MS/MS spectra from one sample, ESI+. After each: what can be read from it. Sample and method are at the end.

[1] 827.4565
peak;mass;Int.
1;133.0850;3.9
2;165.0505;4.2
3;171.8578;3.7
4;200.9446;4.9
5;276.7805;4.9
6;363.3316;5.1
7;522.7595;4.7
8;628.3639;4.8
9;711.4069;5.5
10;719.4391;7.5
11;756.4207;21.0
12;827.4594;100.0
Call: No confident match or formula. Retention time: 599 s.

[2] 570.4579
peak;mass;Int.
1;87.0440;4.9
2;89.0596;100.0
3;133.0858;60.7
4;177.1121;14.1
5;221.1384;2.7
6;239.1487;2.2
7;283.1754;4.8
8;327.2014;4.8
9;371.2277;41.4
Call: Ion C29H64NO9+, likely [M+NH4]+ of C29H60O9; structure open. Class: Organooxygen compounds. Confidence 0.96. Retention time: 600 s.
Annotated peaks: 87.0440 C4H7O2+; 89.0596 C4H9O2+; 133.0858 C6H13O3+; 177.1121 C8H17O4+; 283.1754 C12H27O7+; 327.2014 C14H31O8+; 371.2277 C16H35O9+ (C13H29N lost)
Candidates for C29H60O9 [M+NH4]+, with the chance of each: CCCCCCCCCCCC(C)OCCOCCOCCOCCOCCOCCOCCOCCO, p=0.26; CCCCCCCCCCCCCOCCOCCOCCOCCOCCOCCOCCOCCO, p=0.14; CCCCCCCCCCC(CC)OCCOCCOCCOCCOCCOCCOCCOCCO (in silico), p=0.04; CCCCCCC(CCCCCC)OCCOCCOCCOCCOCCOCCOCCOCCO (in silico), p=0.03; something else, p=0.53

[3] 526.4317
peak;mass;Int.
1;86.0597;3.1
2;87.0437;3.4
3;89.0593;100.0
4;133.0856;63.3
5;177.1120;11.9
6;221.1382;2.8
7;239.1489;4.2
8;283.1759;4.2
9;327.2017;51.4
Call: Ion C27H60NO8+, likely [M+NH4]+ of C27H56O8; structure open. Class: Organooxygen compounds. Confidence 0.99. Retention time: 603 s.
Annotated peaks: 239.1489 C10H23O6+; 283.1759 C12H27O7+; 327.2017 C14H31O8+ (C13H29N lost)
Candidates for C27H56O8 [M+NH4]+, with the chance of each: CCCCCCCCCCCCCOCCOCCOCCOCCOCCOCCOCCO, p=0.19; CCCCCCCCCCCC(C)OCCOCCOCCOCCOCCOCCOCCO (in silico), p=0.10; something else, p=0.71

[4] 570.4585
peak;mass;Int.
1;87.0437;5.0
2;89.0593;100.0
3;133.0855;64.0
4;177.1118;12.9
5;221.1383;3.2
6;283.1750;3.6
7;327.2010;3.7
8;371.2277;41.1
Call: Ion C29H64NO9+, likely [M+NH4]+ of C29H60O9; structure open. Class: Organooxygen compounds. Confidence 0.96. Retention time: 604 s.
Annotated peaks: 87.0437 C4H7O2+; 89.0593 C4H9O2+; 133.0855 C6H13O3+; 177.1118 C8H17O4+; 371.2277 C16H35O9+ (C13H29N lost)
Candidates for C29H60O9 [M+NH4]+, with the chance of each: CCCCCCCCCCCC(C)OCCOCCOCCOCCOCCOCCOCCOCCO, p=0.26; CCCCCCCCCCCCCOCCOCCOCCOCCOCCOCCOCCOCCO, p=0.14; CCCCCCCCCCC(CC)OCCOCCOCCOCCOCCOCCOCCOCCO (in silico), p=0.04; CCCCCCC(CCCCCC)OCCOCCOCCOCCOCCOCCOCCOCCO (in silico), p=0.03; something else, p=0.53

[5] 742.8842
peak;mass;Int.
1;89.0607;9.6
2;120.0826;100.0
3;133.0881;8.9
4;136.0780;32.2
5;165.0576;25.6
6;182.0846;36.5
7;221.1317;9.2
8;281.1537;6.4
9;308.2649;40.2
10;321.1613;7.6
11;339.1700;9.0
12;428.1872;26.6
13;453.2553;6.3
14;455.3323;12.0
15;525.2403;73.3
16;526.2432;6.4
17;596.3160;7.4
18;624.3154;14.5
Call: No annotation. Retention time: 604 s.

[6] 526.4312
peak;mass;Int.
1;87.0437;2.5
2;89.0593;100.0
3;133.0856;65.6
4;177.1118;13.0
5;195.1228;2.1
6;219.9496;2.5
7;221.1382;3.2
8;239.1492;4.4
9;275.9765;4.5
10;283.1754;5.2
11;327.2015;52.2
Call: Ion C27H60NO8+, likely [M+NH4]+ of C27H56O8; structure open. Class: Organooxygen compounds. Confidence 0.99. Retention time: 607 s.
Annotated peaks: 239.1492 C10H23O6+; 283.1754 C12H27O7+; 327.2015 C14H31O8+ (C13H29N lost)
Candidates for C27H56O8 [M+NH4]+, with the chance of each: CCCCCCCCCCCCCOCCOCCOCCOCCOCCOCCOCCO, p=0.19; CCCCCCCCCCCC(C)OCCOCCOCCOCCOCCOCCOCCO (in silico), p=0.10; something else, p=0.71

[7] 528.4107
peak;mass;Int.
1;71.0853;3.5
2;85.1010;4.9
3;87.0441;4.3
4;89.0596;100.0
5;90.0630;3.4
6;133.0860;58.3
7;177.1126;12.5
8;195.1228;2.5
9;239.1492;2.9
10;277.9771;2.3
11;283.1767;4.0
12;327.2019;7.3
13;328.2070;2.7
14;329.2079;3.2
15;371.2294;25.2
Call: Ion C26H58NO9+, likely [M+NH4]+ of C26H54O9; structure open. Class: Organooxygen compounds. Confidence 0.98. Retention time: 607 s.
Annotated peaks: 85.1010 C6H13+; 87.0441 C4H7O2+; 89.0596 C4H9O2+; 133.0860 C6H13O3+; 177.1126 C8H17O4+; 327.2019 C14H31O8+
Candidates for C26H54O9 [M+NH4]+, with the chance of each: CCCCCCCCCCOCCOCCOCCOCCOCCOCCOCCOCCO, p=0.12; CCCCCCC(CCC)OCCOCCOCCOCCOCCOCCOCCOCCO, p=0.07; CCCCCCCCC(C)OCCOCCOCCOCCOCCOCCOCCOCCO (in silico), p=0.04; something else, p=0.77

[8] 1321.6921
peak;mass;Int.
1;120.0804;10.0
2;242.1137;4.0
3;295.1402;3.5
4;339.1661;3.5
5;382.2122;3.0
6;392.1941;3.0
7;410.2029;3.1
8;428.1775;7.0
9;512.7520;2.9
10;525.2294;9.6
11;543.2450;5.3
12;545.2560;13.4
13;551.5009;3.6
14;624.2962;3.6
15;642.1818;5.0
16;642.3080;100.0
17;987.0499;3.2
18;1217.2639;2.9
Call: No confident match or formula. Retention time: 611 s.

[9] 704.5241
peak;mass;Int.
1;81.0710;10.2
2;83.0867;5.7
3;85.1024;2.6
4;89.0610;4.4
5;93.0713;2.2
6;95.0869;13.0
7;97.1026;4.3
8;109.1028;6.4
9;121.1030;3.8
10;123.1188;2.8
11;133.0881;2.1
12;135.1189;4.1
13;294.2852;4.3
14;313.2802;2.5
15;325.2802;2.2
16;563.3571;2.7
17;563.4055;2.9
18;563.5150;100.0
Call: Ion formula C38H75NO8P+; adduct and structure open. Class: Glycerophospholipids. Confidence 0.91. Retention time: 613 s.
Annotated peaks: 563.5150 C33H72O4P+ (C5H3NO4 lost)

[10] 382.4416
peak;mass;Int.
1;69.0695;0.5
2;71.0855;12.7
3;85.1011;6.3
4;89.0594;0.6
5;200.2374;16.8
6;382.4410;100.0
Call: Ion formula C26H56N+; adduct and structure open. Class: Organonitrogen compounds. Confidence 1.00. Retention time: 614 s.
Annotated peaks: 71.0855 C5H11+; 85.1011 C6H13+; 200.2374 C13H30N+ (C13H26 lost); 382.4410 C26H56N+ (precursor)

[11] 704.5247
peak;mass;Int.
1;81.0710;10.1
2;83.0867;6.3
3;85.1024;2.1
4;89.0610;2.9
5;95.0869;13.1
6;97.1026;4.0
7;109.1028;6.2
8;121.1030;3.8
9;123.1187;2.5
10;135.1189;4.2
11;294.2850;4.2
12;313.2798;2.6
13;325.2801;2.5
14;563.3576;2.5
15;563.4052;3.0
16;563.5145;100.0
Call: Ion formula C38H75NO8P+; adduct and structure open. Class: Glycerophospholipids. Confidence 0.91. Retention time: 617 s.
Annotated peaks: 563.5145 C33H72O4P+ (C5H3NO4 lost)

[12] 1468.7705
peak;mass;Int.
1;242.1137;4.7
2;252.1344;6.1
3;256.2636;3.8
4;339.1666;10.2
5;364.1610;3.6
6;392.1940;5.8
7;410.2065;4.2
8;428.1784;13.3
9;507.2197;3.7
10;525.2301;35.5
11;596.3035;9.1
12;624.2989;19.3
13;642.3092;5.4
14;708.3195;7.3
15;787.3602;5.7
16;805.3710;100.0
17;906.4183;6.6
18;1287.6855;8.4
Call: Unknown. Retention time: 617 s.

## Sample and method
Species: Burkholderia
MS platform: Orbitrap ID-X
Preparation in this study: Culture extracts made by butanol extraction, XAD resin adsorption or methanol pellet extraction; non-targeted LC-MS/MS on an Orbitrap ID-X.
Method: Orbitrap ID-X LC-MS/MS
Extract: methanol pellet extraction
Medium: 2S4G
Title: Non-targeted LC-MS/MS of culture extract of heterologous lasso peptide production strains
Keywords: Lasso Peptides, Heterologous Production, Natural Products
